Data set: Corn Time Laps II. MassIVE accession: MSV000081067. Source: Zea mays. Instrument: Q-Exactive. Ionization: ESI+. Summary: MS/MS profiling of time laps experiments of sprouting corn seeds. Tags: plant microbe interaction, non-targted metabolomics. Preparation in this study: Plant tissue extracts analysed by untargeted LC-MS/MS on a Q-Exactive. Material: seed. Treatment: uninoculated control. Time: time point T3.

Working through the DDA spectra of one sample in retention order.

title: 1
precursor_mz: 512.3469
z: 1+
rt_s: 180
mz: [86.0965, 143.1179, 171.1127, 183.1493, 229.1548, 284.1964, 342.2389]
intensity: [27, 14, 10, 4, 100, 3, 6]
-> Peaks explained: 229.1548 C11H21N2O3+, 86.0965 C5H12N+. C25H46N5O6+; most likely C25H45N5O6 as [M+H]+. No structure assigned.

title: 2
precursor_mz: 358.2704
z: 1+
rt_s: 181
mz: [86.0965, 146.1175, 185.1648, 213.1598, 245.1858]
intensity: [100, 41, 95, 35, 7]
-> Fragments: 185.1648 C10H21N2O+, 146.1175 C7H16NO2+, 86.0965 C5H12N+. C18H36N3O4+; most likely C18H35N3O4 as [M+H]+. No structure assigned. Likely class: Polypeptides.

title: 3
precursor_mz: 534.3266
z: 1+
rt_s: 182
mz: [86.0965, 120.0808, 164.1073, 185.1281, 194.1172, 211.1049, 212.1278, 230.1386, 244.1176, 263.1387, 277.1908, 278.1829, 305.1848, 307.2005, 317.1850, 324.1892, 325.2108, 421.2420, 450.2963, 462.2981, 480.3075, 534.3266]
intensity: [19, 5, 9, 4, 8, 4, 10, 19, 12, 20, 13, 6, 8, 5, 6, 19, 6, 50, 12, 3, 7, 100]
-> C25H45N5NaO6+; most likely C25H45N5O6 as [M+Na]+. No structure assigned.

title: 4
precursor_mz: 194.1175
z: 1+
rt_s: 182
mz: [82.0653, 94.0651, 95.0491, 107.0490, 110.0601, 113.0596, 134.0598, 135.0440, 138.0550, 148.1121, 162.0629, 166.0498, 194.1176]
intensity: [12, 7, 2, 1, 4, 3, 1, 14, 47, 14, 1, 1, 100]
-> Fragment formulas: 148.1121 C10H14N+, 138.0550 C7H8NO2+, 135.0440 C8H7O2+, 110.0601 C6H8NO+, 94.0651 C6H8N+, 82.0653 C5H8N+. C11H16NO2+; most likely C11H15NO2 as [M+H]+. No structure assigned.

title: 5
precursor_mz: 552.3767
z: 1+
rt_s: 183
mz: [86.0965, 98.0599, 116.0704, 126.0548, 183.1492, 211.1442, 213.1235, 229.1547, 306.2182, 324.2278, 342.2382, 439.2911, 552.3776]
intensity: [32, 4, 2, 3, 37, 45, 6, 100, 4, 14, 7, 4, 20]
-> C28H50N5O6+; most likely C28H49N5O6 as [M+H]+. No structure assigned. Likely class: Carboxylic acids and derivatives.
Structure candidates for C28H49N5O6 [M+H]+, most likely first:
- CC(C)CC(N)C(=O)N1CCCC1C(=O)NC(CC(C)C)C(=O)N1CCCC1C(=O)NC(CC(C)C)C(=O)O, p=33%
- CCC(C)C(N)C(=O)N1CCCC1C(=O)NC(C(=O)N1CCCC1C(=O)NC(C(=O)O)C(C)CC)C(C)CC (in silico), p=10%
- other, p=57%

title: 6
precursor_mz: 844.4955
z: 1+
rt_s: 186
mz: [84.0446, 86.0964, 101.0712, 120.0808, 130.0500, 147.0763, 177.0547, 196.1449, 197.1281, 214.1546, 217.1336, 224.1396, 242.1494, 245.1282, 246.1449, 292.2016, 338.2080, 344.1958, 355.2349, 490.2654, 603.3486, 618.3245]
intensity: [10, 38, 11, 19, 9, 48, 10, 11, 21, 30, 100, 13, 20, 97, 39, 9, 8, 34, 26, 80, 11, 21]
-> Peaks explained: 245.1282 C14H17N2O2+, 217.1336 C13H17N2O+. C41H66N9O10+; most likely C41H65N9O10 as [M+H]+. No structure assigned.

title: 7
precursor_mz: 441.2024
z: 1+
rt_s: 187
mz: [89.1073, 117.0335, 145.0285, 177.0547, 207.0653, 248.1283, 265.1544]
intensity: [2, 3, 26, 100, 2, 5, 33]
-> The precursor loses C10H8O3 (a feruloyl unit) to 265.1544. Diagnostic: 177.0547 feruloyl acylium. Level 3: C24H28N2O6 | [M+H]+ | Diferuloyl putrescine or isomer | C(CCCNC(=O)C=Cc1ccc(O)c(OC)c1)NC(=O)C=Cc1ccc(O)c(OC)c1. (Phenols)

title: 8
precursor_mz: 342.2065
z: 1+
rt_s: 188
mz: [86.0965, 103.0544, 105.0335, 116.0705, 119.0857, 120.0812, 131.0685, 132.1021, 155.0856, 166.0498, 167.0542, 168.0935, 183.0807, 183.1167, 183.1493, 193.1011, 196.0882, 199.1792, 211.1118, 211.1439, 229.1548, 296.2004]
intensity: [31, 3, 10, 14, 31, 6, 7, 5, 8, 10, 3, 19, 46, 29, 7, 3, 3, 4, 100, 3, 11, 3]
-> Ion formula C21H28NO3+; adduct and structure open. Likely class: Carboxylic acids and derivatives.

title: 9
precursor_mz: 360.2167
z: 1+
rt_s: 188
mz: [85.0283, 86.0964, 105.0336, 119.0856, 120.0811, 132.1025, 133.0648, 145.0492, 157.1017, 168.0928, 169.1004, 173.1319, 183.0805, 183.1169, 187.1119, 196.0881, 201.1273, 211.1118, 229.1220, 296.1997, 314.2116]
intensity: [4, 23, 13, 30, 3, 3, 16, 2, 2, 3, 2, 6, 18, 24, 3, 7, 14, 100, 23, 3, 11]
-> Assigned ions: 211.1118 C15H15O+, 119.0856 C9H11+. Tentative composition C21H30NO4+.

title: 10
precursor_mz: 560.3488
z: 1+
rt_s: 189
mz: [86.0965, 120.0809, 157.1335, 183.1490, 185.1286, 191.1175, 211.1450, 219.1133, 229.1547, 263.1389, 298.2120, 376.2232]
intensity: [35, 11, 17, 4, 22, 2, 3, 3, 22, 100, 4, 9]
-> Assigned ions: 263.1389 C14H19N2O3+, 229.1547 C11H21N2O3+, 185.1286 C9H17N2O2+, 86.0965 C5H12N+. C29H46N5O6+; most likely C29H45N5O6 as [M+H]+. No structure assigned. Likely class: Polypeptides.

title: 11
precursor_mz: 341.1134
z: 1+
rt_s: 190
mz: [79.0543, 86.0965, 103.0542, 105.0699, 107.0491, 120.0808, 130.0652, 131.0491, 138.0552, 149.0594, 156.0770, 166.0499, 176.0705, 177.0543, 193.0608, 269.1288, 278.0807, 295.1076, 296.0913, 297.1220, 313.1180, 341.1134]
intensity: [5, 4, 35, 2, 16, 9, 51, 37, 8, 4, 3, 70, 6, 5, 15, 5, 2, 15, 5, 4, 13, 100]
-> C18H17N2O5+ fits the precursor and fragments; [M+H]+ of C18H16N2O5. Structure not assigned.

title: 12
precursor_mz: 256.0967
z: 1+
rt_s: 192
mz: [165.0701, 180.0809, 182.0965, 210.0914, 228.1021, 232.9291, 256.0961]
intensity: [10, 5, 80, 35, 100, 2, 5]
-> Peaks explained: 228.1021 C14H14NO2+, 210.0914 C14H12NO+, 182.0965 C13H12N+, 180.0809 C13H10N+, 165.0701 C13H9+. C15H14NO3+; most likely C15H13NO3 as [M+H]+. No structure assigned.
Structure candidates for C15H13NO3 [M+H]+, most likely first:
- O=Cc1ccc2n1C(Cc1ccccc1)C(=O)OC2, p=31%
- other, p=69%

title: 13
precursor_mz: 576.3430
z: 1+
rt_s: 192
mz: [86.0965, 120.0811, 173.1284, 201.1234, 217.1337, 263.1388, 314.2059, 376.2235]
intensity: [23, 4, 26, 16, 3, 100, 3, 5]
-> Main product ions: 263.1388 C14H19N2O3+, 173.1284 C8H17N2O2+, 86.0965 C5H12N+. C29H46N5O7+; most likely C29H45N5O7 as [M+H]+. No structure assigned. Likely class: Polypeptides.

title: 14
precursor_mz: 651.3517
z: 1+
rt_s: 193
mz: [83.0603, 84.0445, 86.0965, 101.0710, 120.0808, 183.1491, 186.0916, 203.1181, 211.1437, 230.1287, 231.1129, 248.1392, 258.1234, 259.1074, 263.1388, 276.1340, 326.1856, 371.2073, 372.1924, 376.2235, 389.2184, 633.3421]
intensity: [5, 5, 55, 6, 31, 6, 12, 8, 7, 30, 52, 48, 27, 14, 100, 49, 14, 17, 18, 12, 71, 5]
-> Assigned ions: 389.2184 C20H29N4O4+, 263.1388 C14H19N2O3+, 86.0965 C5H12N+. C34H47N6O7+; most likely C34H46N6O7 as [M+H]+. No structure assigned. Likely class: Polypeptides.

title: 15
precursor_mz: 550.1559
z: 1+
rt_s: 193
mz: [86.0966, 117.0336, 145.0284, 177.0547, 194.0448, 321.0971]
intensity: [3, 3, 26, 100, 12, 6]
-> C25H28NO13+; most likely C25H27NO13 as [M+H]+. No structure assigned. Likely class: Cinnamic acids and derivatives.

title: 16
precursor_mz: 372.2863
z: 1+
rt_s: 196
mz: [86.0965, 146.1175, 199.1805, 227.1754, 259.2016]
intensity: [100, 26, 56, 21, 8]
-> C19H38N3O4+; most likely C19H37N3O4 as [M+H]+. No structure assigned.

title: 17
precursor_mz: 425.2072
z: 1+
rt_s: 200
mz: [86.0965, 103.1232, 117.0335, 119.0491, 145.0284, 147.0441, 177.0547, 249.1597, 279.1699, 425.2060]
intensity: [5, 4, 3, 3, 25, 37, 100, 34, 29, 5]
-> C24H29N2O5+; most likely C24H28N2O5 as [M+H]+. No structure assigned. Likely class: Cinnamic acids and derivatives.
Structure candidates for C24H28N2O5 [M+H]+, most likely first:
- COc1cc(C=CC(=O)NCCCCCNC(=O)C=Cc2ccc(O)cc2)ccc1O (in silico), p=22%
- other, p=78%

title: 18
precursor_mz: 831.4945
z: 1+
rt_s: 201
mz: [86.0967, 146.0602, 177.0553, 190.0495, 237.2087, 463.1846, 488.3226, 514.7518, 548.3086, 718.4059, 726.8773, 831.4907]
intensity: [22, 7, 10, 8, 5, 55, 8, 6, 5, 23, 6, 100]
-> No annotation.

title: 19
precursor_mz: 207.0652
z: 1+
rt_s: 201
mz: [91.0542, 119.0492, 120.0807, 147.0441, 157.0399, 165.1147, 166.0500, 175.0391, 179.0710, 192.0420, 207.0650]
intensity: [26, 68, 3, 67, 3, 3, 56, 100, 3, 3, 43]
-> Assigned ions: 175.0391 C10H7O3+, 147.0441 C9H7O2+, 119.0492 C8H7O+. Ion formula C11H11O4+; adduct and structure open. Likely class: Cinnamic acids and derivatives.

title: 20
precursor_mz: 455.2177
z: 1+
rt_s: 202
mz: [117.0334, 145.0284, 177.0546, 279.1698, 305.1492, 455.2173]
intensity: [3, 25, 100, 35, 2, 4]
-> C25H31N2O6+; most likely C25H30N2O6 as [M+H]+. No structure assigned. Likely class: Cinnamic acids and derivatives.
Structure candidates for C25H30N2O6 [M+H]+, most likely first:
- COc1cc(C=CC(=O)NCCCCCNC(=O)C=Cc2ccc(O)c(OC)c2)ccc1O (in silico), p=21%
- other, p=79%

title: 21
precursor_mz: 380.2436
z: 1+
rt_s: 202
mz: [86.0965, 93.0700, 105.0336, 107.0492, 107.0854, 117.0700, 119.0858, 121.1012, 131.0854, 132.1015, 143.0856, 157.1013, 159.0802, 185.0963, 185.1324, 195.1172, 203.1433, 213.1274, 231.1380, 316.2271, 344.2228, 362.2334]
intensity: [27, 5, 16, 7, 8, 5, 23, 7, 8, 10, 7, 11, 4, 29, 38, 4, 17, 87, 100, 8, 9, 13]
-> C21H34NO5+; most likely C21H33NO5 as [M+H]+. No structure assigned.

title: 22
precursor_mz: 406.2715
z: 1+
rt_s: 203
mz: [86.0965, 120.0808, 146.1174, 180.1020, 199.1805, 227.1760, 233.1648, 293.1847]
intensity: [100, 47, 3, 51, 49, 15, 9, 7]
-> Main product ions: 199.1805 C11H23N2O+, 180.1020 C10H14NO2+, 120.0808 C8H10N+, 86.0965 C5H12N+. C22H36N3O4+; most likely C22H35N3O4 as [M+H]+. No structure assigned. Likely class: Polypeptides.
Structure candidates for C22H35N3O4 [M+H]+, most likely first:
- COC(=O)C(Cc1ccccc1)NC(=O)C(CC(C)C)NC(=O)C(N)CC(C)C (in silico), p=19%
- other, p=81%

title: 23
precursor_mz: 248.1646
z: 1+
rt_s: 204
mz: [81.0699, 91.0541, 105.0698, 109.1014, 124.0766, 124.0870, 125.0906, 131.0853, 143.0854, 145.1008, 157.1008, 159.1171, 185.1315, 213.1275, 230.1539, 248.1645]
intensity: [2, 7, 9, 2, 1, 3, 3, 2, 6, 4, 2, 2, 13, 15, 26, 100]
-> C15H22NO2+; most likely C15H21NO2 as [M+H]+. No structure assigned.

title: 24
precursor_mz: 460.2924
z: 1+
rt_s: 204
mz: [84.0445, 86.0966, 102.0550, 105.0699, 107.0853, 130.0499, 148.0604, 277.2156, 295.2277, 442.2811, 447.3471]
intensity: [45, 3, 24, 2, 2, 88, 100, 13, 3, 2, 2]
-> C23H42NO8+; most likely C23H41NO8 as [M+H]+. No structure assigned. Likely class: Carboxylic acids and derivatives.

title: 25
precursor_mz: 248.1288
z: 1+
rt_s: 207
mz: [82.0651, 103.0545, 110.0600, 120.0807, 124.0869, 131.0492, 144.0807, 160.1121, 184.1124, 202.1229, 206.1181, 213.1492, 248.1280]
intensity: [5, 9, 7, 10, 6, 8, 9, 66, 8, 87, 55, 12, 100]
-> Peaks explained: 206.1181 C12H16NO2+, 202.1229 C13H16NO+, 160.1121 C11H14N+. C14H18NO3+; most likely C14H17NO3 as [M+H]+. No structure assigned. Likely class: Carboxylic acids and derivatives.
Structure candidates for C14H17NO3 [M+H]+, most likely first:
- 2-(4-oxopent-2-en-2-ylamino)-3-phenylpropanoic acid, CC(=O)C=C(C)NC(Cc1ccccc1)C(=O)O, p=44%
- other, p=56%
